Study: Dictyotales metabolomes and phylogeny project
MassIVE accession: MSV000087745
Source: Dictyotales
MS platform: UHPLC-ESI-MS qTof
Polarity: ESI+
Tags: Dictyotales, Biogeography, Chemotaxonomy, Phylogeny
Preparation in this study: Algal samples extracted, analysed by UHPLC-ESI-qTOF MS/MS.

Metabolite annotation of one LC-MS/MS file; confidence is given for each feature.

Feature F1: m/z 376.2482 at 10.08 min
# DOMINANT, >60%
299.2010 [C20H27O2+]
# MAJOR, 25-60%
243.1391 [C16H19O2+] / 105.0704 [C8H9+] / 145.1017 [C11H13+] / 177.0908 [C11H13O2+] / 81.0696 [C6H9+] / 119.0858 [C9H11+] / 257.1526 [C17H21O2+] / 109.1028
# MINOR, 5-25%
131.0868 / 91.0545 [C7H7+] / 95.0855 [C7H11+] / 231.1393 / 133.1019 [C10H13+] / 300.2051 / 143.0846 [C11H11+] / 157.1015 [C12H13+] / 191.1055 / 93.0695 [C7H9+] / 107.0862 [C8H11+] / 219.1402 / 173.1317 [C13H17+] / 199.1479 [C15H19+] / 197.1314 [C15H17+] / 171.1170 [C13H15+] / 205.1211 [C13H17O2+] / 147.1171 [C11H15+] / 117.0703 [C9H9+] / 121.1007 [C9H13+] / 185.1328 [C14H17+] / 189.0923 / 159.1158 / 244.1501 / 201.0900 [C13H13O2+] / 129.0703 [C10H9+] / 135.0434 [C8H7O2+]
Assignment: Likely formula C22H30O4 ([M+NH4]+, ion C22H34NO4+).

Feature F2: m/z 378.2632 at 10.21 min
# DOMINANT, >60%
301.2150 [C20H29O2+]
# MAJOR, 25-60%
233.1541 [C15H21O2+] / 245.1528 [C16H21O2+] / 105.0697 [C8H9+] / 145.0999
# MINOR, 5-25%
219.1389 [C14H19O2+] / 177.0901 [C11H13O2+] / 302.2185 / 133.1005 [C10H13+] / 119.0858 [C9H11+] / 131.0853 [C10H11+] / 91.0548 [C7H7+] / 159.1161 [C12H15+] / 191.1083 / 246.1558 / 234.1560 / 259.1690 [C17H23O2+] / 147.1149 / 205.1213 [C13H17O2+] / 135.0439 [C8H7O2+] / 163.0760 [C10H11O2+] / 149.0963 [C10H13O+] / 231.1384 [C15H19O2+] / 149.0601 [C9H9O2+] / 93.0691 [C7H9+]
# TRACE, <5%
220.1449 / 117.0696 [C9H9+] / 121.1012 [C9H13+] / 107.0857 [C8H11+] / 173.0947 / 109.1025 / 143.0846 [C11H11+] / 171.1152 / 146.1057 / 173.1298 / 159.0797
Assignment: Likely formula C22H32O4 ([M+NH4]+, ion C22H36NO4+).

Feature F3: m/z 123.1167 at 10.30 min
# DOMINANT, >60%
81.0699 [C6H9+]
# MAJOR, 25-60%
79.0545 [C6H7+] / 53.0384 [C4H5+] / 93.0696 [C7H9+]
# MINOR, 5-25%
95.0851 [C7H11+] / 91.0544 / 67.0536 [C5H7+] / 123.1170 [precursor] / 55.0579 / 55.0545 [C4H7+] / 105.0443 / 53.0127 / 57.0697 [C4H9+] / 55.9356 / 80.0596 / 95.0492 / 113.9641 / 77.0388 / 108.9636 / 105.0693 / 51.0232 [C4H3+] / 108.0983 / 106.0813
# TRACE, <5%
112.0385 / 81.0314 / 96.8860 / 82.0736 / 67.0283 / 94.0781 / 106.0728 / 57.9347 / 57.0785 / 56.0556 / 65.0389 / 109.0952 / 69.0694
Assignment: Composition C9H15+; not identified further.

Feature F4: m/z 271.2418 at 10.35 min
# DOMINANT, >60%
271.2428 [precursor] / 119.0855 [C9H11+]
# MAJOR, 25-60%
105.0705 [C8H9+] / 107.0860 [C8H11+] / 109.1016 [C8H13+] / 93.0700 [C7H9+] / 159.1168 [C12H15+] / 147.1166 [C11H15+] / 95.0860 [C7H11+] / 173.1327 [C13H17+] / 145.1012 [C11H13+] / 133.1017 [C10H13+] / 149.1323 [C11H17+] / 121.1012 [C9H13+] / 131.0858 [C10H11+] / 81.0700 [C6H9+] / 123.1168 [C9H15+] / 201.1639 [C15H21+] / 215.1805 [C16H23+] / 161.1319 [C12H17+] / 135.1167 [C10H15+]
# MINOR, 5-25%
69.0703 [C5H9+] / 187.1486 [C14H19+] / 55.0541 [C4H7+] / 175.1489 [C13H19+] / 91.0541 [C7H7+] / 83.0857 [C6H11+] / 163.1488 [C12H19+] / 143.0854 [C11H11+] / 157.1003 [C12H13+] / 229.1937 / 67.0534 [C5H7+] / 171.1161 [C13H15+] / 160.1207 / 117.0697 [C9H9+] / 79.0544 [C6H7+]
Assignment: Composition C20H31+; not identified further.

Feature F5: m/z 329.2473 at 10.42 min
# DOMINANT, >60%
145.1008 [C11H13+] / 105.0695 [C8H9+]
# MAJOR, 25-60%
95.0855 [C7H11+] / 269.2267 [C20H29+] / 159.1203 / 93.0710 / 147.1177 [C11H15+] / 133.1014 [C10H13+] / 131.0859 [C10H11+] / 143.0828 / 119.0854 [C9H11+] / 107.0868 / 173.1356 / 109.1011 [C8H13+] / 213.1631 [C16H21+] / 161.1306 / 187.1496 / 149.1330 [C11H17+] / 69.0690 [C5H9+] / 81.0704 [C6H9+]
# MINOR, 5-25%
171.1152 / 157.1032 / 91.0540 [C7H7+] / 123.1166 [C9H15+] / 146.1041 / 185.1297 / 129.0705 [C10H9+] / 172.1195 / 199.1461 / 121.1007 [C9H13+] / 79.0550 [C6H7+] / 189.1629 [C14H21+] / 142.0780 [C11H10+•] / 57.0691 [C4H9+] / 213.0177 / 144.0934 [C11H12+•]
Assignment: Composition C22H33O2+; not identified further.
